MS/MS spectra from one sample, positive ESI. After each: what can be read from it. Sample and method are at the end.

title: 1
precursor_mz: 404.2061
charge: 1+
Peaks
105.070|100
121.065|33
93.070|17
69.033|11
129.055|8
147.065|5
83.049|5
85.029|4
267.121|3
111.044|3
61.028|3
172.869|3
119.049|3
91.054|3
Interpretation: C22H30NO6+; most likely C22H26O6 as [M+NH4]+. No structure assigned. Confidence 0.97. Retention 376 s.
Possible structures for C22H26O6 [M+NH4]+ (probability): Cc1ccc(C2OC3COC(c4ccc(C)cc4)OC3C(C(O)CO)O2)cc1, p=47% | Cc1ccc(C2OCC(C(O)C(O)C3COC(c4ccc(C)cc4)O3)O2)cc1, p=9% | Cc1ccccc1C1OC2COC(c3ccccc3C)OC2C(C(O)CO)O1, p=4% | Cc1ccc(C2OCC(C3OC(c4ccc(C)cc4)OC3C(O)CO)O2)cc1, p=3% | not listed, p=37%
Peaks: m/z 69.033 C4H5O+ | m/z 83.049 C5H7O+ | m/z 93.070 C7H9+ | m/z 105.070 C8H9+ | m/z 121.065 C8H9O+ | m/z 129.055 C6H9O3+ | m/z 147.065 C6H11O4+

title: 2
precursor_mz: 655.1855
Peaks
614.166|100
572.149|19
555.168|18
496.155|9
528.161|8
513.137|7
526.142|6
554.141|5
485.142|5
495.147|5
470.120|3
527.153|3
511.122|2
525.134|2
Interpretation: Unassigned. Retention 373 s.

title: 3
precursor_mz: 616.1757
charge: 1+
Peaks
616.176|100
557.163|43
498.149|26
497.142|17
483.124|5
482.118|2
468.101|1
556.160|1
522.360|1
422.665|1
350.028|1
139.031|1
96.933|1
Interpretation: Unassigned. Retention 373 s.

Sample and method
Sample origin: Mus musculus
MS platform: Q Exactive
Study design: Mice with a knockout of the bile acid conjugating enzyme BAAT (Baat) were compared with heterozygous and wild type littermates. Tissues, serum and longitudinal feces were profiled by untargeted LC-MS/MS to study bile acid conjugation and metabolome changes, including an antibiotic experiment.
This injection: material: blood serum; extract: 70% methanol
Study: BAAT knockout mouse metabolome
Tags: Mouse, bile acid, BAAT
